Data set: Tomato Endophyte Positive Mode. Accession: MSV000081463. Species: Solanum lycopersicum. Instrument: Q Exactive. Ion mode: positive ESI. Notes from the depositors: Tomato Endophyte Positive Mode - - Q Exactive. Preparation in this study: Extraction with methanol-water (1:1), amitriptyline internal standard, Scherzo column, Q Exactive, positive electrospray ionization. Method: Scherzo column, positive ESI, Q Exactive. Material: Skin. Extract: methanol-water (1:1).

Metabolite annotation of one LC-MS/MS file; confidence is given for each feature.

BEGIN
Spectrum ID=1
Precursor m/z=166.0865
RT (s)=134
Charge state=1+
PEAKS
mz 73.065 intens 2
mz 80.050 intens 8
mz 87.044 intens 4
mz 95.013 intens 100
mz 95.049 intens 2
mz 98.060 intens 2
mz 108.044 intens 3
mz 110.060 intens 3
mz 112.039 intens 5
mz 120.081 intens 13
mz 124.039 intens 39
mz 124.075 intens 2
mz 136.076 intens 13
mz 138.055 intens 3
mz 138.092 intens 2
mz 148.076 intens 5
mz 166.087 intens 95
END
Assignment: The ion is C9H12NO2+. Class: Furans. Estimated probability 0.99.
Peak formulas, by exact mass: 80.050 C5H6N+; 95.013 C5H3O2+; 112.039 C5H6NO2+; 120.081 C8H10N+; 124.039 C6H6NO2+; 136.076 C8H10NO+; 148.076 C9H10NO+; 166.087 C9H12NO2+ (precursor)

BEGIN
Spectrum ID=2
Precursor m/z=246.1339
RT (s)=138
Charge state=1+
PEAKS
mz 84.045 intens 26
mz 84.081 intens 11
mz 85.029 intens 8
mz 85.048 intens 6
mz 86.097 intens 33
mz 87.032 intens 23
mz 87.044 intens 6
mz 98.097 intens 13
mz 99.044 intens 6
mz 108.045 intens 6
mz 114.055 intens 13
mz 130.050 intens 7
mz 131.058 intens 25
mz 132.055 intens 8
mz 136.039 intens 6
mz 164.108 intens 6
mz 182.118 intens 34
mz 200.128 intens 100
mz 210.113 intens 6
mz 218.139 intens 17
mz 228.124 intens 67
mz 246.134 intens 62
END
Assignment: The ion is C11H20NO5+. Class: Carboxylic acids and derivatives. Estimated probability 1.00.
Peak formulas, by exact mass: 84.045 C4H6NO+; 84.081 C5H10N+; 85.029 C4H5O2+; 86.097 C5H12N+; 87.044 C4H7O2+; 98.097 C6H12N+; 99.044 C5H7O2+; 108.045 C6H6NO+; 114.055 C5H8NO2+; 130.050 C5H8NO3+; 164.108 C10H14NO+; 182.118 C10H16NO2+; 200.128 C10H18NO3+; 210.113 C11H16NO3+; 218.139 C10H20NO4+; 228.124 C11H18NO4+; 246.134 C11H20NO5+ (precursor)

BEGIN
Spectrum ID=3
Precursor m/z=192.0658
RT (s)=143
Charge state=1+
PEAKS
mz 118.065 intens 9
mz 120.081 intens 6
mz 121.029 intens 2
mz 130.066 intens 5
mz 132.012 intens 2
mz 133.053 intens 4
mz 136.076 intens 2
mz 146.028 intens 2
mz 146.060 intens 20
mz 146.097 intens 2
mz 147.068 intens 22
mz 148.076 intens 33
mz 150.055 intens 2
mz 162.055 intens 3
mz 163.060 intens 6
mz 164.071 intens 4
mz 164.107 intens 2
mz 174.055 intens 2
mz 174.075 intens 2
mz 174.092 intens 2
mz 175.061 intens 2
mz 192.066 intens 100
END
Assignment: The ion is C10H10NO3+. Estimated probability 0.99.
Peak formulas, by exact mass: 118.065 C8H8N+; 120.081 C8H10N+; 121.029 C7H5O2+; 130.066 C9H8N+; 133.053 C8H7NO+•; 136.076 C8H10NO+; 146.060 C9H8NO+; 147.068 C9H9NO+•; 148.076 C9H10NO+; 150.055 C8H8NO2+; 162.055 C9H8NO2+; 164.071 C9H10NO2+; 174.055 C10H8NO2+; 192.066 C10H10NO3+ (precursor)

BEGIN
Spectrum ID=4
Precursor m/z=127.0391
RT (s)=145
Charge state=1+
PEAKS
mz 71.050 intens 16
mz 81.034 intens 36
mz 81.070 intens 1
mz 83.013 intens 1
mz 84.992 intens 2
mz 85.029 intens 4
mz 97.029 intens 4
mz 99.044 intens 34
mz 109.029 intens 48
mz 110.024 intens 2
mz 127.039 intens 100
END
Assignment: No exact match. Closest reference: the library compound, Cc1cc(O)c(C)o1 ([M+H]+ 113.0597), shifted by +13.9793 (+O -H2). 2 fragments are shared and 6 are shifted. That gives C6H6O3 ([M+H]+). Suggests CH2 oxidized to a carbonyl. The scaffold is a hypothesis.
Peak formulas, by exact mass: 71.050 C4H7O+; 81.034 C5H5O+; 83.013 C4H3O2+; 84.992 C3HO3+; 85.029 C4H5O2+; 99.044 C5H7O2+; 109.029 C6H5O2+; 127.039 C6H7O3+ (precursor)

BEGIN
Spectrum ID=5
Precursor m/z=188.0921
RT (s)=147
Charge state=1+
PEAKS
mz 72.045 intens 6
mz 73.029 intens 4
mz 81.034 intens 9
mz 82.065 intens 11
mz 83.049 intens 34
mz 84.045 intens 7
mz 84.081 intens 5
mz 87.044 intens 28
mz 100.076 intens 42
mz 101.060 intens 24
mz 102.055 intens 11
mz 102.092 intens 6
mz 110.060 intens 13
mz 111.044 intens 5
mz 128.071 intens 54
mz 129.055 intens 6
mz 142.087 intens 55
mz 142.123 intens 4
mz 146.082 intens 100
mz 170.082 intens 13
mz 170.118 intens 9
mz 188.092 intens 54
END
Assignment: The ion is C8H14NO4+. Estimated probability 0.99.
Peak formulas, by exact mass: 72.045 C3H6NO+; 81.034 C5H5O+; 82.065 C5H8N+; 83.049 C5H7O+; 84.045 C4H6NO+; 84.081 C5H10N+; 87.044 C4H7O2+; 100.076 C5H10NO+; 101.060 C5H9O2+; 102.055 C4H8NO2+; 102.092 C5H12NO+; 110.060 C6H8NO+; 111.044 C6H7O2+; 128.071 C6H10NO2+; 129.055 C6H9O3+; 142.087 C7H12NO2+; 146.082 C6H12NO3+; 170.082 C8H12NO3+; 188.092 C8H14NO4+ (precursor)

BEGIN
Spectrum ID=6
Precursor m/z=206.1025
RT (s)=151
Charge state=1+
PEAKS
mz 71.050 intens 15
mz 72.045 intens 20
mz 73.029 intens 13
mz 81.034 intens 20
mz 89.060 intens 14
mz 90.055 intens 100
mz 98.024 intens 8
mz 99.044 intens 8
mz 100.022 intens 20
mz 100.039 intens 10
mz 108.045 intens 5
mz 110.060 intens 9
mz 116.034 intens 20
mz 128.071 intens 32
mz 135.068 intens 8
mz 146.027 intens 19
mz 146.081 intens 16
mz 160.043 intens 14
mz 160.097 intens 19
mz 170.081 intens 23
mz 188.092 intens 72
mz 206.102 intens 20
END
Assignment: Likely formula C8H15NO5 ([M+H]+, ion C8H16NO5+). Estimated probability 0.99.
Possible structures for C8H15NO5 [M+H]+ (probability): 3-[(2,3-dihydroxy-3-methylbutanoyl)amino]propanoic acid, CC(C)(O)C(O)C(=O)NCCC(=O)O (0.31); 3-[(2,4-dihydroxy-3-methylbutanoyl)amino]propanoic acid, CC(CO)C(O)C(=O)NCCC(=O)O (0.04); none of these (0.65)
Peak formulas, by exact mass: 71.050 C4H7O+; 72.045 C3H6NO+; 73.029 C3H5O2+; 81.034 C5H5O+; 89.060 C4H9O2+; 90.055 C3H8NO2+; 98.024 C4H4NO2+; 99.044 C5H7O2+; 100.039 C4H6NO2+; 108.045 C6H6NO+; 110.060 C6H8NO+; 116.034 C4H6NO3+; 128.071 C6H10NO2+; 146.081 C6H12NO3+; 160.097 C7H14NO3+; 170.081 C8H12NO3+; 188.092 C8H14NO4+; 206.102 C8H16NO5+ (precursor)

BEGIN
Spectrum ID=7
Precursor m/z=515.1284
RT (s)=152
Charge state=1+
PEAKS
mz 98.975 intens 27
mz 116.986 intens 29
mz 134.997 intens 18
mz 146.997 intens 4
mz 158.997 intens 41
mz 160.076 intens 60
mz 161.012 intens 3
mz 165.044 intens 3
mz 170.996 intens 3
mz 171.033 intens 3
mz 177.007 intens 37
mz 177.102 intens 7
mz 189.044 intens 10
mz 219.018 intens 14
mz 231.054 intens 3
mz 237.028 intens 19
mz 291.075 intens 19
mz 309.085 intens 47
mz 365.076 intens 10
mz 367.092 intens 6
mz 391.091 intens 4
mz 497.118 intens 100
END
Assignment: Unassigned.

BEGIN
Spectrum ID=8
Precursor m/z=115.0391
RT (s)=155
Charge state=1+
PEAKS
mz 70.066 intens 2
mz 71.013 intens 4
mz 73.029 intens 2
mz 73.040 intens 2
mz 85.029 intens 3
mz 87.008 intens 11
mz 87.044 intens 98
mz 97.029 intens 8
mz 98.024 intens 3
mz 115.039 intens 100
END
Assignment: The ion is C5H7O3+. Estimated probability 1.00.
Peak formulas, by exact mass: 71.013 C3H3O2+; 87.008 C3H3O3+; 87.044 C4H7O2+; 97.029 C5H5O2+; 115.039 C5H7O3+ (precursor)

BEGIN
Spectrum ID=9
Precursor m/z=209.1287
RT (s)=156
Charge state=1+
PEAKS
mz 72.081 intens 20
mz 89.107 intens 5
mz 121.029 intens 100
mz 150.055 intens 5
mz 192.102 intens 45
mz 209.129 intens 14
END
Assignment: The ion is C11H17N2O2+. Class: Benzene and substituted derivatives. Estimated probability 1.00.
Peak formulas, by exact mass: 72.081 C4H10N+; 89.107 C4H13N2+; 121.029 C7H5O2+; 150.055 C8H8NO2+; 192.102 C11H14NO2+; 209.129 C11H17N2O2+ (precursor)

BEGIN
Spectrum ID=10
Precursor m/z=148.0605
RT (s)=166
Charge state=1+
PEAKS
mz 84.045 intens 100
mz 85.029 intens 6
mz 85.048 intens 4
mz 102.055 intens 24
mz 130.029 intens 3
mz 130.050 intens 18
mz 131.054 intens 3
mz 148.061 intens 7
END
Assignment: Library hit: glutamic acid; C5H9NO4; [M+H]+; NC(CCC(=O)O)C(=O)O. Stereochemistry is not determined.
Peak formulas, by exact mass: 84.045 C4H6NO+; 85.029 C4H5O2+; 102.055 C4H8NO2+; 130.050 C5H8NO3+; 148.061 C5H10NO4+ (precursor)

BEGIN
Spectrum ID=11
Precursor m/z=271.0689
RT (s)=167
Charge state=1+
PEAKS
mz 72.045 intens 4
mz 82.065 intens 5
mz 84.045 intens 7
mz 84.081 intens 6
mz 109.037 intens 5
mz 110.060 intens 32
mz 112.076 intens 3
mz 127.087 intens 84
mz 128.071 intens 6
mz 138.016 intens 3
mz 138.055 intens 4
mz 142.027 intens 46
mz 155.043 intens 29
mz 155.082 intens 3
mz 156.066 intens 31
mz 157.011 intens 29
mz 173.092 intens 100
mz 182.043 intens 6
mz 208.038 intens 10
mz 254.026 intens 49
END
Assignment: Likely formula C7H15N2O7P ([M+H]+, ion C7H16N2O7P+). Estimated probability 0.96.
Possible structures for C7H15N2O7P [M+H]+ (probability): NC(CCC(=O)NCCOP(=O)(O)O)C(=O)O (in silico) (0.18); NC(=O)CCC(NCCOP(=O)(O)O)C(=O)O (in silico) (0.04); none of these (0.78)
Peak formulas, by exact mass: 72.045 C3H6NO+; 82.065 C5H8N+; 84.045 C4H6NO+; 84.081 C5H10N+; 110.060 C6H8NO+; 127.087 C6H11N2O+; 128.071 C6H10NO2+; 138.055 C7H8NO2+; 142.027 C2H9NO4P+; 173.092 C7H13N2O3+; 208.038 C6H11NO5P+

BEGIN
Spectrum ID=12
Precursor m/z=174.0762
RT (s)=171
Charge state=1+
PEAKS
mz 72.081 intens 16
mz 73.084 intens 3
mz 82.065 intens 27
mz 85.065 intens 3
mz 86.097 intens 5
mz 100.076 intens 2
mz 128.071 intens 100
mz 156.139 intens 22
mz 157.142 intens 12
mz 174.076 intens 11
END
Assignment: Likely formula C7H11NO4 ([M+H]+, ion C7H12NO4+). Estimated probability 0.93.
Peak formulas, by exact mass: 72.081 C4H10N+; 82.065 C5H8N+; 86.097 C5H12N+; 128.071 C6H10NO2+; 174.076 C7H12NO4+ (precursor)
